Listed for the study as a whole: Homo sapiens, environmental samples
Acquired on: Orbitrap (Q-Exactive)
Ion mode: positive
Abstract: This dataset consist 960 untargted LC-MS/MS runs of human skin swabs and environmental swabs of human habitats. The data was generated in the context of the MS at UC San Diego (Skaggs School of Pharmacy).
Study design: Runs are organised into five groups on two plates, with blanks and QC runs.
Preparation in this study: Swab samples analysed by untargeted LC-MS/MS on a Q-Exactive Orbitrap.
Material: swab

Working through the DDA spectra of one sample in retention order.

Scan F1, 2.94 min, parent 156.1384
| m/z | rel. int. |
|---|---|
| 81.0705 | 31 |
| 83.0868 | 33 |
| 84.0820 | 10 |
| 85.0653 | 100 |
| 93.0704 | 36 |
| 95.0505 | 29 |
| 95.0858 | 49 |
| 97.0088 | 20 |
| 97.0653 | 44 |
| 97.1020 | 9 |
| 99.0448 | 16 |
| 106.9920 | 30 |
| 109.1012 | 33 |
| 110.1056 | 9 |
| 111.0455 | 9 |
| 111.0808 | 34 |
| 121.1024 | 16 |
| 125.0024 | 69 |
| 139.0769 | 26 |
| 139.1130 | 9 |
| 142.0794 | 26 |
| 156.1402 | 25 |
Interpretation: Main product ions: 97.0653 C6H9O+, 95.0858 C7H11+, 93.0704 C7H9+, 85.0653 C5H9O+. Composition C9H18NO+; not identified further.

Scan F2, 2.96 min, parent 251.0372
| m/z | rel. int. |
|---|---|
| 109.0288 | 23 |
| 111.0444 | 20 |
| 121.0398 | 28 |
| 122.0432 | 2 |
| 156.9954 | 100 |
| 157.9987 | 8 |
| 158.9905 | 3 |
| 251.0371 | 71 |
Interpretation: Peaks explained: 156.9954 C6H5O3S+, 111.0444 C6H7O2+, 109.0288 C6H5O2+. Bisphenol S, C12H10O4S, [M+H]+, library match (level 2). SMILES O=S(=O)(c1ccc(O)cc1)c1ccc(O)cc1 A positional isomer or stereoisomer could give the same spectrum.

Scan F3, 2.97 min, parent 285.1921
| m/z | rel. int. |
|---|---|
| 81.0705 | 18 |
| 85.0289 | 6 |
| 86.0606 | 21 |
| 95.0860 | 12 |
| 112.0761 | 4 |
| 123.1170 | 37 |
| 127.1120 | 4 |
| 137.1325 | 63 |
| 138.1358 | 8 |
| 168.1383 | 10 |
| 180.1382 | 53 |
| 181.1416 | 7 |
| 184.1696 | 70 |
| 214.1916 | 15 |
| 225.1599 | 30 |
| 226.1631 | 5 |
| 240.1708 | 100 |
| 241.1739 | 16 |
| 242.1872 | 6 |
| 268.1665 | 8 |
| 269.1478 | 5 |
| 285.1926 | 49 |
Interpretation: Fragments: 240.1708 C12H22N3O2+, 184.1696 C11H22NO+, 180.1382 C11H18NO+, 137.1325 C10H17+. C13H25N4O3+ fits the precursor and fragments; [M+H]+ of C13H24N4O3. Structure not assigned.

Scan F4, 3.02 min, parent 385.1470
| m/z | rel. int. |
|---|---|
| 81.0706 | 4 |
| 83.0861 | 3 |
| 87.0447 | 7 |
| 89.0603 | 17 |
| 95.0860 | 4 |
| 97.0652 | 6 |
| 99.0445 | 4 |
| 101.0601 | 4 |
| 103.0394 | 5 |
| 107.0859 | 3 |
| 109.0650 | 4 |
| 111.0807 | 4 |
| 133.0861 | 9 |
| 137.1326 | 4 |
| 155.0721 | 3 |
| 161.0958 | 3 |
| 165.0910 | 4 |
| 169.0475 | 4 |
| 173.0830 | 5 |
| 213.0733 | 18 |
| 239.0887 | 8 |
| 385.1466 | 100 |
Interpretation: Peaks explained: 213.0733 C8H14NaO5+, 89.0603 C4H9O2+. Likely formula C16H26O9 ([M+Na]+, ion C16H26NaO9+). Likely class: Carboxylic acids and derivatives.

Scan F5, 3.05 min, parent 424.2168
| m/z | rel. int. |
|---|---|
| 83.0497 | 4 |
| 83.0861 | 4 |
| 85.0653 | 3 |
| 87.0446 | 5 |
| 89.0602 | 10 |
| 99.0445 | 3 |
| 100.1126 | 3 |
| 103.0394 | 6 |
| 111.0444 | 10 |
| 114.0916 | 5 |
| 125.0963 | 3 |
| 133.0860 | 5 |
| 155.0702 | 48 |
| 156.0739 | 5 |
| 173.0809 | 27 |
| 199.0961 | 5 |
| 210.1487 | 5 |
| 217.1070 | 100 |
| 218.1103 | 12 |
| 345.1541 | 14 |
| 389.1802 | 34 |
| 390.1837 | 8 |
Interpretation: Assigned ions: 389.1802 C18H29O9+, 217.1070 C10H17O5+, 155.0702 C8H11O3+. Likely formula C18H30O10 ([M+NH4]+, ion C18H34NO10+).
Possible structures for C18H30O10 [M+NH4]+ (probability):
O=C(CCCCC(=O)OCCOC(=O)CCCCC(=O)OCCO)OCCO (47%)
O=C(O)CCCCC(=O)OCCOCCOCCOC(=O)CCCCC(=O)O (6%)
not listed (47%)

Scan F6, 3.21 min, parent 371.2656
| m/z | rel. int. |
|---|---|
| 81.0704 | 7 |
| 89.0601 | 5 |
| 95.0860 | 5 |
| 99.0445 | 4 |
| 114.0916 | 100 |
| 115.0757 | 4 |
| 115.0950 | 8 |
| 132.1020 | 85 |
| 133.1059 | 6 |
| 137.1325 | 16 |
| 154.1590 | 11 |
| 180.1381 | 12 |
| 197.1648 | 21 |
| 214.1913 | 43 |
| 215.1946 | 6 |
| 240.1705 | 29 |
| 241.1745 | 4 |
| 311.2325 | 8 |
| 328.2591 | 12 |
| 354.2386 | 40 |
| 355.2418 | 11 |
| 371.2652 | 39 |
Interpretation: Likely formula C18H34N4O4 ([M+H]+, ion C18H35N4O4+).

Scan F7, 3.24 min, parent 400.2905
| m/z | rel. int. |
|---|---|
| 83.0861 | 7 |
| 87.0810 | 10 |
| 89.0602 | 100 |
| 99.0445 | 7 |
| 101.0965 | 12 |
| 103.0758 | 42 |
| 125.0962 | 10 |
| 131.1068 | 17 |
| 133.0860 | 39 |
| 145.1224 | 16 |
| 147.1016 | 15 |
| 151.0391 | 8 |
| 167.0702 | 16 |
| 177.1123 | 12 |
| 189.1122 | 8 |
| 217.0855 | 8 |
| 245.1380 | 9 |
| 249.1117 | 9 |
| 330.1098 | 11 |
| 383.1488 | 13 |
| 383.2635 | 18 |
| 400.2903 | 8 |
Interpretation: Fragments: 383.2635 C18H39O8+, 167.0702 C9H11O3+, 145.1224 C8H17O2+, 131.1068 C7H15O2+, 103.0758 C5H11O2+, 89.0602 C4H9O2+. Likely formula C18H38O8 ([M+NH4]+, ion C18H42NO8+). Likely class: Organooxygen compounds.

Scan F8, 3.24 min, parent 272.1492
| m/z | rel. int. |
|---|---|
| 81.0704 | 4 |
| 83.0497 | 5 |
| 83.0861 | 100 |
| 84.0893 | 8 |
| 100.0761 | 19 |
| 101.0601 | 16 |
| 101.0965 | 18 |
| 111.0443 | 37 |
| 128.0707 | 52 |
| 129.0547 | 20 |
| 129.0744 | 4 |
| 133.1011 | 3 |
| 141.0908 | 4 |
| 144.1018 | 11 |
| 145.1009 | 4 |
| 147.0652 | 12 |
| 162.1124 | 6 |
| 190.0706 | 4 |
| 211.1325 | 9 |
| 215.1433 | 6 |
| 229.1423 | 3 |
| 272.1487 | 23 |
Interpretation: Ion formula probably C13H22NO5+.

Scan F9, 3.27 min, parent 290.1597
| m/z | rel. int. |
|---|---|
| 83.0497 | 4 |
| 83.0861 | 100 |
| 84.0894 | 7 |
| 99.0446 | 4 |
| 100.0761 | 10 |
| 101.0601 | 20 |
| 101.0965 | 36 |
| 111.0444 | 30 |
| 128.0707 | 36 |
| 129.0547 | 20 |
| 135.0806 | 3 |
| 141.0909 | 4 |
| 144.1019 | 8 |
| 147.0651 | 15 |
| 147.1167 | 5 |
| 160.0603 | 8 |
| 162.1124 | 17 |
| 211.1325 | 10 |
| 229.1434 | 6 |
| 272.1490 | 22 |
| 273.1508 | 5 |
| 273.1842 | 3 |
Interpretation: Likely formula C13H23NO6 ([M+H]+, ion C13H24NO6+).

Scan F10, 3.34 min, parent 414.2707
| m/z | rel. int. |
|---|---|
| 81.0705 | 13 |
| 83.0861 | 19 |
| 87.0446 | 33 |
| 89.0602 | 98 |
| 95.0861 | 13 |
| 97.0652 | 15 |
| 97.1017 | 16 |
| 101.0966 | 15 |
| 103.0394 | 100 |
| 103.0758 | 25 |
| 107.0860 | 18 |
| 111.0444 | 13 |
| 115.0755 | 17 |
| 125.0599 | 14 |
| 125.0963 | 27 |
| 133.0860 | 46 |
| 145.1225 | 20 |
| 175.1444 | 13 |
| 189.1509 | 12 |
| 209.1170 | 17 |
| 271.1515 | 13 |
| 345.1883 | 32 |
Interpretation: Likely formula C18H36O9 ([M+NH4]+, ion C18H40NO9+).
Possible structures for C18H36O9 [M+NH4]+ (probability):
CCCCOCCOCCOCCOCCOCCOCCOCC(=O)O (47%)
not listed (53%)

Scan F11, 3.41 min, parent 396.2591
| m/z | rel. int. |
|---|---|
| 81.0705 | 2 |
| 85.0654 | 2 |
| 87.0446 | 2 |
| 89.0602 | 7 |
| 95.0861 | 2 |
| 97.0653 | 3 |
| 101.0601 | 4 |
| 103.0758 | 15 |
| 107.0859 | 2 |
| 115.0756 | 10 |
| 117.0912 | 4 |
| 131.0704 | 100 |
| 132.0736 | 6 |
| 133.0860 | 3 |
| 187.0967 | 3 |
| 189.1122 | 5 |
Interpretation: Composition C18H38NO8+; not identified further. This ion alone may not settle the call.

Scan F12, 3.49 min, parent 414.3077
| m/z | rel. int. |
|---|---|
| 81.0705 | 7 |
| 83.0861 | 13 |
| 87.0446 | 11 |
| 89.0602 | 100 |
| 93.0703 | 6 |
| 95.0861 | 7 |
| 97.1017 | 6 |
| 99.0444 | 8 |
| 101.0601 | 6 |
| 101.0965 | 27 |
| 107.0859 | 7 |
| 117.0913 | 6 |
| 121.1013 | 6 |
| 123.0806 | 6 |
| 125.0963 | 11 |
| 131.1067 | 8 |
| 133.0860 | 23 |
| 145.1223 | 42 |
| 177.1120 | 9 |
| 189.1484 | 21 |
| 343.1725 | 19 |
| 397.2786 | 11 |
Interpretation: Likely formula C19H40O8 ([M+NH4]+, ion C19H44NO8+). Likely class: Organooxygen compounds.
Possible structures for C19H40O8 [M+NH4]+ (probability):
CCCCOCCOCCOCCOCCOCCOCCOCCOC (10%)
not listed (90%)

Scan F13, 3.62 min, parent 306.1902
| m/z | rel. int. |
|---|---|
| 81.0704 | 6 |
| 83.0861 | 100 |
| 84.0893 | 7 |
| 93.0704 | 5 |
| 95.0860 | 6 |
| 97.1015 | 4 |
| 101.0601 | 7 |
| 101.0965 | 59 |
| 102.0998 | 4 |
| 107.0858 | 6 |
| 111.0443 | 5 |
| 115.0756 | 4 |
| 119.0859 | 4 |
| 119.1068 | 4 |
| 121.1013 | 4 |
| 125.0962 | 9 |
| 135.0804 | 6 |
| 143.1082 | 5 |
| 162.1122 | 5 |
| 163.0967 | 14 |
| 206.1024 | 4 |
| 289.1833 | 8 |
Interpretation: Composition C14H28NO6+; not identified further.

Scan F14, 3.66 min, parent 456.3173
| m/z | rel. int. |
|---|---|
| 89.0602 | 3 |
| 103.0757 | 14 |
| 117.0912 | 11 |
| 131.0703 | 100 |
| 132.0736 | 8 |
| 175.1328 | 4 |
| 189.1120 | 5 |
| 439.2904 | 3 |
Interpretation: Likely formula C21H42O9 ([M+NH4]+, ion C21H46NO9+). Likely class: Organooxygen compounds.
Possible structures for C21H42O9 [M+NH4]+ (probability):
CC(O)COC(C)COC(C)COC(C)COC(C)COC(C)COC(C)C(=O)O (in silico) (19%)
CC(O)COC(C)COC(C)COC(C)COC(C)COC(C)COCCC(=O)O (8%)
not listed (73%)

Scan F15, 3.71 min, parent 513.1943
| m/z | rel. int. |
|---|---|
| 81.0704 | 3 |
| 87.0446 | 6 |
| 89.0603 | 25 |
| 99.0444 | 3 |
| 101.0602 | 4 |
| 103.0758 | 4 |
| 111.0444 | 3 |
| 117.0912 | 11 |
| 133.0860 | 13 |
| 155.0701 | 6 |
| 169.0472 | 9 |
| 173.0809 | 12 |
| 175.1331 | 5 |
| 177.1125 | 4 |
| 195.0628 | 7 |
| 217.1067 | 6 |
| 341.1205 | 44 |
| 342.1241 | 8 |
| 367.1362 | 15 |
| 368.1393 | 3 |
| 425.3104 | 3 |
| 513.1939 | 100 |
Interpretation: Assigned ions: 367.1362 C16H24NaO8+, 341.1205 C14H22NaO8+, 173.0809 C8H13O4+, 89.0603 C4H9O2+. Likely formula C22H34O12 ([M+Na]+, ion C22H34NaO12+). Likely class: Carboxylic acids and derivatives.
Possible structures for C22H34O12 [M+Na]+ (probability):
O=C(O)CCCCC(=O)OCCOC(=O)CCCCC(=O)OCCOC(=O)CCCCC(=O)O (in silico) (13%)
not listed (87%)

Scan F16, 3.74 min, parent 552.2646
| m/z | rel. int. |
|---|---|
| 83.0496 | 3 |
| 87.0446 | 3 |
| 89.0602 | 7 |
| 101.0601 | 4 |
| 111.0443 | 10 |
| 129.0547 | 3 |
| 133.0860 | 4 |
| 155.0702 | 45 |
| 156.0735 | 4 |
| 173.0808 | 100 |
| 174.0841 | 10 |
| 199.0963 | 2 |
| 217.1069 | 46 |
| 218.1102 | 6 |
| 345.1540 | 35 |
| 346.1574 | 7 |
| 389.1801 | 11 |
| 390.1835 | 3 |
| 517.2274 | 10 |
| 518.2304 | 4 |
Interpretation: Main product ions: 345.1540 C16H25O8+, 217.1069 C10H17O5+, 173.0808 C8H13O4+, 155.0702 C8H11O3+. Likely formula C24H38O13 ([M+NH4]+, ion C24H42NO13+). Likely class: Carboxylic acids and derivatives.
Possible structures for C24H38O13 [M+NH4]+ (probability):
O=C(O)CCCCC(=O)OCCOC(=O)CCCCC(=O)OCCOC(=O)CCCCC(=O)OCCO (in silico) (8%)
O=C(O)CCCCC(=O)OCCOCCOC(=O)CCCCC(=O)OCCOC(=O)CCCCC(=O)O (in silico) (3%)
not listed (89%)

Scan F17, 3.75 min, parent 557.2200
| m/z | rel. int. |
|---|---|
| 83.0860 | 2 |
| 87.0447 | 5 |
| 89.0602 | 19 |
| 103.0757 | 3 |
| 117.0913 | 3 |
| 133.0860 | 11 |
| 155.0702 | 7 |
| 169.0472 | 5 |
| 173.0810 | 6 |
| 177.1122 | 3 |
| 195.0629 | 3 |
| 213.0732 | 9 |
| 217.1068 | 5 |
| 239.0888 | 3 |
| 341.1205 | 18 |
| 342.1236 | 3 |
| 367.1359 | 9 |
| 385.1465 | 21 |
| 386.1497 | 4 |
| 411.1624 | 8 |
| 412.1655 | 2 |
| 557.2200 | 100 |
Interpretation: Likely formula C24H38O13 ([M+Na]+, ion C24H38NaO13+).
Possible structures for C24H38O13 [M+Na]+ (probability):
O=C(O)CCCCC(=O)OCCOC(=O)CCCCC(=O)OCCOC(=O)CCCCC(=O)OCCO (in silico) (14%)
not listed (86%)

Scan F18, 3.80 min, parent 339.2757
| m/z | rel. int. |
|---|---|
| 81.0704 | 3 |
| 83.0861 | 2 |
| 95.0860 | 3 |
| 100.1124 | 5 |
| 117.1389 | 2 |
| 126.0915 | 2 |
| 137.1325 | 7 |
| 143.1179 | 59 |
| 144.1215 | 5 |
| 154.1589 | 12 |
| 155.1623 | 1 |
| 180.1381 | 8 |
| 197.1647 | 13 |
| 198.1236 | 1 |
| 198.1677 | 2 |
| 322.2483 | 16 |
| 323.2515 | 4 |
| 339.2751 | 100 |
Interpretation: Likely formula C18H34N4O2 ([M+H]+, ion C18H35N4O2+).
Possible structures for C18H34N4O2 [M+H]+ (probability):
CC1(C)CC(N=C=O)CC(C)(CNC(=O)NCCCCCCN)C1 (in silico) (20%)
not listed (80%)

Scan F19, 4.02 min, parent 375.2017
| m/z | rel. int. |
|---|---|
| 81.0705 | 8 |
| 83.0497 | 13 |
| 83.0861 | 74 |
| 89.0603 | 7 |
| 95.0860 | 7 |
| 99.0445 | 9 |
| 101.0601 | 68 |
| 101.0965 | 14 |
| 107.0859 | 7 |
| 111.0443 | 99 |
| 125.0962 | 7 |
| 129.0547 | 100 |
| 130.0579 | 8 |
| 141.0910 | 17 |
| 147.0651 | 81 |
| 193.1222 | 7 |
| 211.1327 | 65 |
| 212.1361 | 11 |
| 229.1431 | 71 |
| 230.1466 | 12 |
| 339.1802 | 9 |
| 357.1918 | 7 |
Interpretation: Peaks explained: 147.0651 C6H11O4+, 129.0547 C6H9O3+, 111.0443 C6H7O2+. Ion formula probably C18H31O8+.

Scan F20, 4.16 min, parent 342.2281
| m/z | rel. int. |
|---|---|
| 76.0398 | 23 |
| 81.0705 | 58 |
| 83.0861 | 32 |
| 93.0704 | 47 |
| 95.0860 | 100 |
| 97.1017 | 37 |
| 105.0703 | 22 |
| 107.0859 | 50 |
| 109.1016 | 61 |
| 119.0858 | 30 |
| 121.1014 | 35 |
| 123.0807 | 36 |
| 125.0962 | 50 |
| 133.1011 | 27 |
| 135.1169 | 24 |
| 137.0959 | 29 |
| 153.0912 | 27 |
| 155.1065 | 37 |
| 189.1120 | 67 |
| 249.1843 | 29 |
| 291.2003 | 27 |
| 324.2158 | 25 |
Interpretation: Fragment formulas: 189.1120 C9H17O4+, 95.0860 C7H11+. Ion formula probably C18H32NO5+.
